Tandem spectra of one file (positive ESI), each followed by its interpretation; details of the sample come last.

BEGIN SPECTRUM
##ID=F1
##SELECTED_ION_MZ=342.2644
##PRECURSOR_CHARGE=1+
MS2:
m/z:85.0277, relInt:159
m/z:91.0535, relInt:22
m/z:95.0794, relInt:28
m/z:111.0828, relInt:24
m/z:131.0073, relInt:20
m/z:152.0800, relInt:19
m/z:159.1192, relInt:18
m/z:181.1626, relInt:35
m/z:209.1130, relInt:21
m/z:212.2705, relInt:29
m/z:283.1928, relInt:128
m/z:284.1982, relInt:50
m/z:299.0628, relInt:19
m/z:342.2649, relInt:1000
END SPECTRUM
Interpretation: acylcarnitine; CAR 12:1; C19H35NO4; [M+H]+. Retention time: 6.6 min.
Assigned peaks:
342.2649 C19H36NO4+ precursor
85.0277 C4H5O2+

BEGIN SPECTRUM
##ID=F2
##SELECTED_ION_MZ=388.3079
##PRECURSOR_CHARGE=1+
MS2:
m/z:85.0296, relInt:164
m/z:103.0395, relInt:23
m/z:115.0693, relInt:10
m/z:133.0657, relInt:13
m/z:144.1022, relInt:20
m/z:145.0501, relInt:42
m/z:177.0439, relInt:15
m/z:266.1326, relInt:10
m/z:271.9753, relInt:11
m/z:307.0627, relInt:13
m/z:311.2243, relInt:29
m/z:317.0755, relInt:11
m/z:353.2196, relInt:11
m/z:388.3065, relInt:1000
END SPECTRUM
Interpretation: acylcarnitine; CAR 14:0;O; C21H41NO5; [M+H]+. Retention time: 6.9 min.
Assigned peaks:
388.3065 C21H42NO5+ precursor
311.2243 C18H31O4+ (loss of C3H11NO)
145.0501 C6H9O4+
144.1022 C7H14NO2+
133.0657 C9H9O+
103.0395 C4H7O3+
85.0296 C4H5O2+

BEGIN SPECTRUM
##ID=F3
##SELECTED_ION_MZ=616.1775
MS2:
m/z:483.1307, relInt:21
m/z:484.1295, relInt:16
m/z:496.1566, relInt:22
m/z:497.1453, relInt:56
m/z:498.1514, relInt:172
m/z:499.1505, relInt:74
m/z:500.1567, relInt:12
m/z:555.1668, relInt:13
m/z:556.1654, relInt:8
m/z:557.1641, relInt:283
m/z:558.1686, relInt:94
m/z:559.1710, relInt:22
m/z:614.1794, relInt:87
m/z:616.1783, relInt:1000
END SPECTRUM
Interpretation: No confident match or formula. Retention time: 7.2 min.

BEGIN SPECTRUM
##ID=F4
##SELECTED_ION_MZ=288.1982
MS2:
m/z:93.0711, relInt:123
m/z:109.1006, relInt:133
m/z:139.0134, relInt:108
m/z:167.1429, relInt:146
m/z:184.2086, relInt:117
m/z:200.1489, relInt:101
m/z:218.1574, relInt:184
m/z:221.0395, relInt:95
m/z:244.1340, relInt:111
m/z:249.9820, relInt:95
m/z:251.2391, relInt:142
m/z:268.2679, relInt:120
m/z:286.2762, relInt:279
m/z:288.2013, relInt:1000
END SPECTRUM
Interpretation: Unassigned. Retention time: 7.3 min.

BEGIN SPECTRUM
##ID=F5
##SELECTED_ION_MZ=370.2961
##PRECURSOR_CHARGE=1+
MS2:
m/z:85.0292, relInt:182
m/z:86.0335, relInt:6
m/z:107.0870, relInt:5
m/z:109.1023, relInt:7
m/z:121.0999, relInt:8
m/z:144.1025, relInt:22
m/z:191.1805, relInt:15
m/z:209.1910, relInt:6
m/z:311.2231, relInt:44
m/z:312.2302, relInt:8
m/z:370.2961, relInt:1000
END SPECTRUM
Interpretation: acylcarnitine; CAR 14:1; C21H39NO4; [M+H]+. Retention time: 7.4 min.
Assigned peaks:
370.2961 C21H40NO4+ precursor
311.2231 C18H31O4+ (loss of C3H9N)
191.1805 C14H23+ (loss of C7H17NO4)
144.1025 C7H14NO2+
85.0292 C4H5O2+

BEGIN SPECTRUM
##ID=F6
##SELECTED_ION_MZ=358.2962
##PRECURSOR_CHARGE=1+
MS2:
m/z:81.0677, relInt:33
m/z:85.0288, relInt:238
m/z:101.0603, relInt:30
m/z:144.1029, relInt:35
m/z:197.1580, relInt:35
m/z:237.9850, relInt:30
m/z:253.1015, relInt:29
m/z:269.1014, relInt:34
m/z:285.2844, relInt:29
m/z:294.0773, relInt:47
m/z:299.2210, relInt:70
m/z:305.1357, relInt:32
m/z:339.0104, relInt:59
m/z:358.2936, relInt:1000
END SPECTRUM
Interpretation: Fragments are those of a acylcarnitine. Mass fits CAR 13:0, C20H39NO4, as [M+H]+. Branching and the place of the chain on the backbone are not determined. Retention time: 7.4 min.
Assigned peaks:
358.2936 C20H40NO4+ precursor
144.1029 C7H14NO2+
101.0603 C5H9O2+
85.0288 C4H5O2+

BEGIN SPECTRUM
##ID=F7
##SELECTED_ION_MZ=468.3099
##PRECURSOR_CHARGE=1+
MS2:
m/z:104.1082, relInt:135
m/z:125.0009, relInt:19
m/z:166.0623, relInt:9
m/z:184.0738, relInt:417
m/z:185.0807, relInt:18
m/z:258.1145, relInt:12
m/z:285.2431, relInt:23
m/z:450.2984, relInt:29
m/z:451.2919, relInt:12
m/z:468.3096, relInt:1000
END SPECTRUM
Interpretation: LPC 14:0, C22H46NO7P, [M+H]+; lysophosphatidylcholine by its class-specific fragments. Retention time: 7.5 min.
Assigned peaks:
468.3096 C22H47NO7P+ precursor
450.2984 C22H45NO6P+ (loss of H2O)
285.2431 C17H33O3+ (loss of C5H14NO4P)
185.0807 C9H13O4+
184.0738 C5H15NO4P+
125.0009 C2H6O4P+
104.1082 C5H14NO+

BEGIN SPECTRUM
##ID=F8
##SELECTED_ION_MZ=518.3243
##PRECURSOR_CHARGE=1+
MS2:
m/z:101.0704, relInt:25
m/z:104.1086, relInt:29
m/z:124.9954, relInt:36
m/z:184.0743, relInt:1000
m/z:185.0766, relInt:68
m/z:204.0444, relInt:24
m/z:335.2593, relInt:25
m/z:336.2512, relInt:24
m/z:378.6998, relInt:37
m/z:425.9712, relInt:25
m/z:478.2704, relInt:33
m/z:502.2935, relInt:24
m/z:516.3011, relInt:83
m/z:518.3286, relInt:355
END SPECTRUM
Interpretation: Fragments are those of a lysophosphatidylcholine. Mass fits LPC 18:3, C26H48NO7P, as [M+H]+. Retention time: 7.5 min.
Assigned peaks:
518.3286 C26H49NO7P+ precursor
184.0743 C5H15NO4P+

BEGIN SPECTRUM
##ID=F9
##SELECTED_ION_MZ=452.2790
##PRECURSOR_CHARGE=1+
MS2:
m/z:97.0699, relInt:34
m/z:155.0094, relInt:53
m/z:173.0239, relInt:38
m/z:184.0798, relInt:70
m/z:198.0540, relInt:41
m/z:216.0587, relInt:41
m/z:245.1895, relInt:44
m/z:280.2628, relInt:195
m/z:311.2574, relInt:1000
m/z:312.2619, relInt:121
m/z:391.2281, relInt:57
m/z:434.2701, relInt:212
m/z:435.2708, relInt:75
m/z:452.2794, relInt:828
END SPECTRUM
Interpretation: Lipid: LPE 16:1 (C21H42NO7P, [M+H]+). Double-bond position and branching are not determined. Retention time: 7.6 min.
Assigned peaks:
452.2794 C21H43NO7P+ precursor
434.2701 C21H41NO6P+ (loss of H2O)
198.0540 C5H13NO5P+

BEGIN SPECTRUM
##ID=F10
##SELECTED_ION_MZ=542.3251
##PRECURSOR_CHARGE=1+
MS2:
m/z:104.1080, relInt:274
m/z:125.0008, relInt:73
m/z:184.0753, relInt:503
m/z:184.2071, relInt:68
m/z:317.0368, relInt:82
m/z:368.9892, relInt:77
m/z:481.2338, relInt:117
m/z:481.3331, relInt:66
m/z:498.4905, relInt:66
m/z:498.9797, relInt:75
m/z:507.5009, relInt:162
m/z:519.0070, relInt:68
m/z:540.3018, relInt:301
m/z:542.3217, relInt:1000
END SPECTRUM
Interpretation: Level 3: LPC 20:5 | C28H48NO7P | [M+H]+. Retention time: 7.7 min.
Assigned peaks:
542.3217 C28H49NO7P+ precursor
481.3331 C27H48NO4P+•
184.2071 C12H26N+
125.0008 C2H6O4P+
104.1080 C5H14NO+

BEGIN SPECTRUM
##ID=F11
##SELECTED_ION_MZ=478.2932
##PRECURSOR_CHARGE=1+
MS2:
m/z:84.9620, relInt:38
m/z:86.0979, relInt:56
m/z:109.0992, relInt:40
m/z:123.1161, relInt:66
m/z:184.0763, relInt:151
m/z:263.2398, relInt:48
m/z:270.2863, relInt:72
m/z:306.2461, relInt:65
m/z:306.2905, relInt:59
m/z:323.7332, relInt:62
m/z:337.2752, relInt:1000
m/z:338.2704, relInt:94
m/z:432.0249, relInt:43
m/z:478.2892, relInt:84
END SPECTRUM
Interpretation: Ion formula C23H45NO7P+; adduct and structure open. Class: Glycerophospholipids. Estimated probability 0.99. Retention time: 7.8 min.
Assigned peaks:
478.2892 C23H45NO7P+ precursor
338.2704 C20H36NO3+ (loss of C3H9O4P)
337.2752 C21H37O3+ (loss of C2H8NO4P)
184.0763 C12H10NO+

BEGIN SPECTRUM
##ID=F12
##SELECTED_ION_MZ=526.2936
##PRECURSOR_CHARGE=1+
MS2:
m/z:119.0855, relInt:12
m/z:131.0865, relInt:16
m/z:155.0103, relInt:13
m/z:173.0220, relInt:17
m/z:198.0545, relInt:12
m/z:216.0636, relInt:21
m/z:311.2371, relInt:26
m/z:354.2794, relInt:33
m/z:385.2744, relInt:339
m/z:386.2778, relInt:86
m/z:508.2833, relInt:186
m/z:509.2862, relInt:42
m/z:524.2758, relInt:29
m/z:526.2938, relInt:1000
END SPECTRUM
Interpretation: Fragments are those of a lysophosphatidylethanolamine. Mass fits LPE 22:6, C27H44NO7P, as [M+H]+. Retention time: 7.9 min.
Assigned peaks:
526.2938 C27H45NO7P+ precursor
508.2833 C27H43NO6P+ (loss of H2O)
385.2744 C25H37O3+ (loss of C2H8NO4P)
216.0636 C5H15NO6P+
173.0220 C3H10O6P+
131.0865 C10H11+

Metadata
Organism or sample type: Mus musculus
Instrument: Bruker impact HD (Q-TOF)
Preparation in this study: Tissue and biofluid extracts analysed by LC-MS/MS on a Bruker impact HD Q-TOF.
Material: placenta
Treatment: saline (vehicle control)
Time: embryonic day 17.5
Data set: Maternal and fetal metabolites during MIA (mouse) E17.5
